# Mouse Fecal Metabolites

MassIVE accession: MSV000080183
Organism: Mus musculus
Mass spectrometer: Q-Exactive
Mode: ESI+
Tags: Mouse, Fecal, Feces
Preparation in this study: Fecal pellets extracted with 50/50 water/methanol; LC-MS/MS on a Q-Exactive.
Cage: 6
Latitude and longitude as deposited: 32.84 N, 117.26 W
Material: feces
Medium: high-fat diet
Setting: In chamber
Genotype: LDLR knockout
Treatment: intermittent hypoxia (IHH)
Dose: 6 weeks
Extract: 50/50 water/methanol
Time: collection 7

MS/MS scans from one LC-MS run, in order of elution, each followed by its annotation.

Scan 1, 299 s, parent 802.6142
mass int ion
81.0700 3
95.0854 3
121.1012 3
135.1169 4 C10H15+
147.1169 3
149.1325 3
161.1323 4
163.1481 3
175.1482 4
189.1638 3
195.1381 4 C12H19O2+
215.1794 6 C16H23+
221.1535 4 C14H21O2+
229.1949 3
243.2102 4
247.1687 3
261.1844 3
275.1998 2
321.2569 4 C24H33+
339.2680 11 C24H35O+
340.2714 3
355.2630 3
357.2785 100 C24H37O2+
358.2819 28
359.2851 3
373.2734 3
375.2888 7 C24H39O3+
410.3259 6 C24H44NO4+
Interpretation: Composition C48H84NO8+; not identified further. Another ion of the same compound would help confirm this. Confidence 0.97.

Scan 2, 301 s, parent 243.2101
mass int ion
57.0704 4 C4H9+ loss of C14H18
67.0545 3 C5H7+ loss of C13H20
71.0858 2 C5H11+ loss of C13H16
79.0544 2 C6H7+ loss of C12H20
81.0700 18 C6H9+ loss of C12H18
91.0551 2 C7H7+ loss of C11H20
93.0699 6 C7H9+ loss of C11H18
95.0855 13 C7H11+ loss of C11H16
105.0700 6 C8H9+ loss of C10H18
107.0856 8 C8H11+ loss of C10H16
109.1013 7 C8H13+ loss of C10H14
119.0857 5 C9H11+ loss of C9H16
121.1013 8 C9H13+ loss of C9H14
131.0857 2 C10H11+ loss of C8H16
133.1014 10 C10H13+ loss of C8H14
135.1170 12 C10H15+ loss of C8H12
145.1011 4 C11H13+ loss of C7H14
147.1169 14 C11H15+ loss of C7H12
149.1326 13 C11H17+ loss of C7H10
159.1169 4 C12H15+ loss of C6H12
161.1325 9 C12H17+ loss of C6H10
163.1480 2 C12H19+ loss of C6H8
173.1324 5 C13H17+ loss of C5H10
187.1483 13 C14H19+ loss of C4H8
188.1513 2
201.1642 6 C15H21+ loss of C3H6
225.1639 4
243.2105 100 C18H27+ precursor
Interpretation: Composition C18H27+; not identified further. Confidence 1.00.

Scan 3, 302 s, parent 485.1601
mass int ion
95.0491 4 C6H7O+
107.0491 51 C7H7O+
108.0524 4
121.0649 22 C8H9O+
147.0443 3
165.0182 25 C8H5O4+
177.0182 26 C9H5O4+
183.0290 27 C8H7O5+
191.0340 3
195.0291 100 C9H7O5+
196.0323 10
203.0340 4 C11H7O4+
253.0491 12 C15H9O4+
271.0595 37 C15H11O5+
272.0627 7
273.0752 19 C15H13O5+
274.0786 3
285.0750 47 C16H13O5+
286.0784 9
289.0699 14 C15H13O6+ loss of C14H12O
297.0748 75 C17H13O5+ loss of C12H12O2
298.0782 15
373.1072 4 C23H17O5+ loss of C6H8O2
379.1175 43 C22H19O6+ loss of C7H6O
380.1210 11
391.1175 71 C23H19O6+ loss of C6H6O
392.1208 19
447.3459 3
Interpretation: Likely formula C29H24O7 ([M+H]+, ion C29H25O7+). Confidence 0.99.

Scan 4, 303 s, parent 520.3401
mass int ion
60.0812 3
86.0965 12 C5H12N+
104.1070 15 C5H14NO+
124.9999 5 C2H6O4P+
184.0735 100 C5H15NO4P+
185.0771 6
520.3406 2 C26H51NO7P+ precursor
Interpretation: Level 3: LPC 18:2 | C26H50NO7P | [M+H]+.

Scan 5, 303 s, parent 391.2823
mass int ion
57.0703 13 C4H9+
71.0858 17 C5H11+
81.0700 13 C6H9+
95.0855 13 C7H11+
107.0855 11 C8H11+
109.1013 9 C8H13+
121.1014 10 C9H13+
133.1015 9 C10H13+
145.1013 29 C11H13+
147.1169 11 C11H15+
149.0235 100 C8H5O3+
149.1326 14 C11H17+
150.0268 8
159.1169 16 C12H15+
161.1324 11 C12H17+
167.0340 14 C8H7O4+
179.0339 10 C9H7O4+
213.1641 10 C16H21+ loss of C8H18O4
215.1796 9 C16H23+ loss of C8H16O4
287.0909 9
299.0902 11
309.2569 52 C23H33+ loss of CH6O4
310.2599 14
337.2521 19 C24H33O+ loss of 3 H2O
355.2632 56 C24H35O2+ loss of 2 H2O
356.2665 16
357.2779 13
373.2738 24 C24H37O3+ loss of H2O
Interpretation: Composition C24H39O4+; not identified further. Likely class: Steroids and steroid derivatives. Confidence 1.00.

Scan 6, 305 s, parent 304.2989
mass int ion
58.0655 19 C3H8N+
91.0542 56 C7H7+
92.0575 4
212.2374 28 C14H30N+ loss of C7H8
213.2408 5
304.2989 100 C21H38N+ precursor
Interpretation: Benzododecinium, CCCCCCCCCCCC[N+](C)(C)Cc1ccccc1 or a close isomer (C21H38N, [M]+). Confidence 0.97.
Ranked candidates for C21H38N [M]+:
  0.97 Benzododecinium, CCCCCCCCCCCC[N+](C)(C)Cc1ccccc1
  0.03 something else

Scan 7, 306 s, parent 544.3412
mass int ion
60.0812 5 C3H10N+
86.0965 16 C5H12N+
104.1070 47 C5H14NO+
105.1104 2
125.0000 6 C2H6O4P+
184.0736 100 C5H15NO4P+
185.0770 6
413.3049 4
544.3410 4 C28H51NO7P+ precursor
Interpretation: Lipid: LPC 20:4 (C28H50NO7P, [M+H]+).

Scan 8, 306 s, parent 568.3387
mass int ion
60.0812 4 C3H10N+
81.0699 2
86.0965 18 C5H12N+
104.1070 52 C5H14NO+
105.1104 2
125.0000 7 C2H6O4P+
184.0736 100 C5H15NO4P+
185.0773 5
568.3389 3 C30H51NO7P+ precursor
Interpretation: Level 3: LPC 22:6 | C30H50NO7P | [M+H]+. Double-bond position and branching are not determined.

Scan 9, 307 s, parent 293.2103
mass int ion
67.0546 27 C5H7+
69.0702 14 C5H9+
71.0858 22 C5H11+
79.0552 10 C6H7+
81.0700 38 C6H9+
83.0856 14 C6H11+
93.0709 21 C7H9+
95.0491 26 C6H7O+ loss of C12H22O2
95.0855 38 C7H11+ loss of C11H18O3
97.1011 13 C7H13+ loss of C11H16O3
99.0815 20 C6H11O+ loss of C12H18O2
105.0711 11 C8H9+ loss of C10H20O3
107.0855 19 C8H11+ loss of C10H18O3
109.1013 23 C8H13+ loss of C10H16O3
119.0856 15 C9H11+ loss of C9H18O3
121.1013 16 C9H13+ loss of C9H16O3
123.1170 10 C9H15+ loss of C9H14O3
131.0857 10 C10H11+ loss of C8H18O3
133.1013 14 C10H13+ loss of C8H16O3
135.1169 14 C10H15+ loss of C8H14O3
151.1118 81 C10H15O+ loss of C8H14O2
159.1190 10
163.1117 13 C11H15O+ loss of C7H14O2
165.1275 10 C11H17O+ loss of C7H12O2
177.1274 12 C12H17O+ loss of C6H12O2
275.1996 19 C18H27O2+ loss of H2O
277.2148 21
293.2104 100 C18H29O3+ precursor
Interpretation: Composition C18H29O3+; not identified further. Confidence 1.00.

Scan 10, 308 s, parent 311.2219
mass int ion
55.0547 14 C4H7+
57.0703 16 C4H9+
67.0546 28 C5H7+
69.0702 31 C5H9+
71.0857 25 C5H11+
81.0700 45 C6H9+
83.0856 26 C6H11+
93.0698 23 C7H9+
95.0855 47 C7H11+
97.1012 25 C7H13+
99.0804 16 C6H11O+
107.0856 22 C8H11+
109.1012 30 C8H13+
119.0856 13 C9H11+ loss of C9H20O4
121.1012 24 C9H13+ loss of C9H18O4
123.1169 16 C9H15+ loss of C9H16O4
125.0963 13 C8H13O+ loss of C10H18O3
133.1014 17 C10H13+ loss of C8H18O4
135.1168 17 C10H15+ loss of C8H16O4
147.1169 11 C11H15+ loss of C7H16O4
149.1328 14 C11H17+ loss of C7H14O4
161.1325 10 C12H17+ loss of C6H14O4
185.0961 23
275.1994 14 C18H27O2+ loss of 2 H2O
277.2156 14
293.2105 100 C18H29O3+ loss of H2O
294.2133 22
295.2274 12
Interpretation: Composition C18H31O4+; not identified further. Confidence 1.00.

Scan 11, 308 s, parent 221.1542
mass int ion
57.0708 24 C4H9+ loss of C10H12O2
58.0661 20
67.0550 21 C5H7+ loss of C9H14O2
69.0701 33 C5H9+ loss of C9H12O2
81.0708 50 C6H9+ loss of C8H12O2
83.0865 17 C6H11+ loss of C8H10O2
91.0551 24 C7H7+ loss of C7H14O2
93.0700 52 C7H9+ loss of C7H12O2
95.0855 54 C7H11+ loss of C7H10O2
105.0699 34 C8H9+ loss of C6H12O2
107.0856 58 C8H11+ loss of C6H10O2
109.1026 66
119.0507 30
119.0857 44 C9H11+ loss of C5H10O2
121.1028 34
133.1032 24
147.0460 25
147.1189 20
153.0930 24
159.1189 18
161.1325 89 C12H17+ loss of C2H4O2
163.0412 32
165.0936 27
175.1485 32 C13H19+ loss of CH2O2
178.1231 31
185.1355 19
203.1465 32
221.1535 100 C14H21O2+ precursor
Interpretation: Composition C14H21O2+; not identified further. Confidence 1.00.

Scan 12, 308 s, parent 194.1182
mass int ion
55.0551 4 C4H7+ loss of C7H9NO2
58.0655 17 C3H8N+ loss of C8H8O2
67.0545 8 C5H7+ loss of C6H9NO2
69.0707 6 C5H9+ loss of C6H7NO2
79.0552 6 C6H7+ loss of C5H9NO2
81.0701 34 C6H9+ loss of C5H7NO2
91.0583 5
93.0699 19 C7H9+ loss of C4H7NO2
95.0492 29 C6H7O+ loss of C5H9NO
95.0855 11 C7H11+ loss of C4H5NO2
107.0867 11 C8H11+ loss of C3H5NO2
113.9639 14
121.0664 4
121.1028 9
123.0822 6
131.0871 4
131.9743 7
133.1015 12 C10H13+ loss of CH3NO2
135.0442 51 C8H7O2+ loss of C3H9N
135.1170 46 C10H15+ loss of CHNO2
136.0496 7
149.0598 11 C9H9O2+ loss of C2H7N
149.1345 10
149.9637 4
159.1190 9
167.0702 38
177.1276 15
194.1178 100 C11H16NO2+ precursor
Interpretation: Composition C11H16NO2+; not identified further. Confidence 0.94.

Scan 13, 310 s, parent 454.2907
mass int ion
57.0703 14 C4H9+
62.0604 25 C2H8NO+
69.0702 9 C5H9+
71.0858 13 C5H11+
81.0700 15 C6H9+
83.0857 9 C6H11+
85.1013 8 C6H13+
93.0699 6 C7H9+
95.0855 19 C7H11+
97.1012 5 C7H13+
107.0855 9 C8H11+
109.1013 16 C8H13+
119.0871 7
121.1015 8 C9H13+
123.1171 8 C9H15+
133.1014 6 C10H13+
135.1171 7 C10H15+
147.1171 7 C11H15+
155.0106 8 C3H8O5P+
159.1169 6 C12H15+
161.1346 5
175.1482 5 C13H19+
282.2786 13 C18H36NO+ loss of C3H9O6P
313.2729 100 C19H37O3+ loss of C2H8NO4P
314.2762 24
383.3306 10
401.3428 6
447.3461 5
Interpretation: Level 3: LPE 16:0 | C21H44NO7P | [M+H]+. The spectrum gives chain length, not branching or attachment site.

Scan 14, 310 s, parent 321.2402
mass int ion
57.0704 34 C4H9+
67.0546 56 C5H7+
69.0702 48 C5H9+
71.0858 44 C5H11+
79.0545 34 C6H7+
81.0701 93 C6H9+
83.0857 43 C6H11+
85.1014 35 C6H13+
91.0541 42 C7H7+
93.0700 75 C7H9+
95.0855 100 C7H11+
99.0805 31 C6H11O+
105.0700 57 C8H9+
107.0855 52 C8H11+
109.1013 49 C8H13+
119.0856 49 C9H11+
121.1013 70 C9H13+
131.0860 52 C10H11+ loss of C10H22O3
133.1014 59 C10H13+ loss of C10H20O3
135.1173 42 C10H15+ loss of C10H18O3
145.1013 42 C11H13+ loss of C9H20O3
147.1189 46
149.1324 31 C11H17+ loss of C9H16O3
159.1170 45 C12H15+ loss of C8H18O3
161.1325 35 C12H17+ loss of C8H16O3
173.1324 45 C13H17+ loss of C7H16O3
175.1143 30
303.2310 74 C20H31O2+ loss of H2O
Interpretation: Likely formula C20H32O3 ([M+H]+, ion C20H33O3+). Confidence 0.81.

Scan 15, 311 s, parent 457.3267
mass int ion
69.0702 17 C5H9+
81.0700 28 C6H9+
93.0709 19 C7H9+
95.0855 44 C7H11+
107.0856 28 C8H11+
109.1026 43
119.0857 36 C9H11+
121.1014 30 C9H13+
123.1186 20
133.1031 23
135.1170 23 C10H15+
145.1012 18 C11H13+
147.1172 24 C11H15+
149.0962 100 C10H13O+
149.1347 16
159.1168 19 C12H15+
161.1326 27 C12H17+
165.0935 25
173.1328 22 C13H17+
175.1483 25 C13H19+
177.1665 19
179.0704 22 C10H11O3+
185.1328 20 C14H17+
187.1484 26 C14H19+
189.1640 24 C14H21+
201.1643 17 C15H21+
393.3154 19 C28H41O+ loss of CH2O2 + H2O
411.3260 27 C28H43O2+ loss of CH2O2
Interpretation: Composition C29H45O4+; not identified further. Confidence 1.00.

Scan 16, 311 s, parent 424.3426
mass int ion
55.0548 5 C4H7+
60.0812 15 C3H10N+
67.0546 4
69.0702 10 C5H9+
71.0858 3
81.0700 9 C6H9+
83.0857 6 C6H11+
85.0285 100 C4H5O2+
86.0318 5
93.0702 3
95.0855 10 C7H11+
97.1013 5 C7H13+
107.0856 6 C8H11+
109.1012 7 C8H13+
119.0855 4 C9H11+
121.1014 5 C9H13+
123.1173 4
133.1014 5 C10H13+
135.1168 3
144.1020 4 C7H14NO2+
147.1170 5 C11H15+
149.0962 16 C10H13O+
161.1324 4
165.0911 11 C10H13O2+
355.2632 5
371.2963 4
373.2732 6
424.3424 48 C25H46NO4+ precursor
Interpretation: Composition C25H46NO4+; not identified further. Confidence 1.00.

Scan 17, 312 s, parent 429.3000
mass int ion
81.0700 12 C6H9+
95.0855 16 C7H11+
97.0648 11 C6H9O+
97.1012 11 C7H13+
107.0856 7 C8H11+
109.1012 12 C8H13+
131.0857 8 C10H11+
145.1013 12 C11H13+
155.0855 29 C12H11+
157.1012 12 C12H13+
159.1167 8 C12H15+
169.1012 10 C13H13+
171.1169 8 C13H15+
173.0962 27 C12H13O+
183.1171 22 C14H15+
195.1172 8 C15H15+
197.1328 9 C15H17+
209.1327 19 C16H17+
210.1398 17
211.1479 14 C16H19+
267.1739 10 C19H23O+ loss of C8H18O3
353.2474 39 C24H33O2+ loss of C3H8O2
354.2507 12
393.2787 25 C27H37O2+ loss of 2 H2O
394.2825 9
411.2894 100 C27H39O3+ loss of H2O
412.2928 35
429.3002 31 C27H41O4+ precursor
Interpretation: Composition C27H41O4+; not identified further. Confidence 1.00.

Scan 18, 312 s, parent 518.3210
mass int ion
86.0965 18 C5H12N+
95.0856 2 C7H11+
104.1070 100 C5H14NO+
105.1104 5
146.9819 15 C2H5NaO4P+
184.0735 14
210.0434 2
313.2729 7 C19H37O3+
459.2487 28 C21H41NaO7P+ loss of C3H9N
460.2518 7
518.3223 8 C24H50NNaO7P+ precursor
Interpretation: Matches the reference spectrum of LPC 16:0: C24H50NO7P, ion [M+Na]+.

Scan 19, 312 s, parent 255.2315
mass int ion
55.0547 38 C4H7+
57.0703 100 C4H9+ loss of C12H22O2
67.0545 27 C5H7+ loss of C11H24O2
69.0702 95 C5H9+ loss of C11H22O2
71.0858 72 C5H11+ loss of C11H20O2
81.0700 64 C6H9+ loss of C10H22O2
83.0856 95 C6H11+ loss of C10H20O2
85.1012 41 C6H13+ loss of C10H18O2
93.0699 39 C7H9+ loss of C9H22O2
95.0855 58 C7H11+ loss of C9H20O2
97.0648 36 C6H9O+ loss of C10H22O
97.1012 72 C7H13+ loss of C9H18O2
107.0855 44 C8H11+ loss of C8H20O2
109.1013 39 C8H13+ loss of C8H18O2
111.0805 28 C7H11O+ loss of C9H20O
111.1169 20 C8H15+ loss of C8H16O2
121.1013 56 C9H13+ loss of C7H18O2
123.1169 23 C9H15+ loss of C7H16O2
125.0963 28 C8H13O+ loss of C8H18O
135.1170 67 C10H15+ loss of C6H16O2
137.1327 15 C10H17+ loss of C6H14O2
139.1119 28 C9H15O+ loss of C7H16O
149.1326 54
153.1274 23 C10H17O+ loss of C6H14O
163.1480 38
167.1430 16 C11H19O+ loss of C5H12O
219.2107 62 C16H27+ loss of 2 H2O
237.2211 30 C16H29O+ loss of H2O
Interpretation: Composition C16H31O2+; not identified further. Likely class: Fatty Acyls. Confidence 1.00.

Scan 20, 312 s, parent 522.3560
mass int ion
60.0812 3
86.0965 11 C5H12N+
104.1070 12 C5H14NO+
124.9999 5 C2H6O4P+
184.0734 100 C5H15NO4P+
185.0770 6
Interpretation: [M+H]+ of LPC 18:1, C26H52NO7P (rule-based lipid annotation).
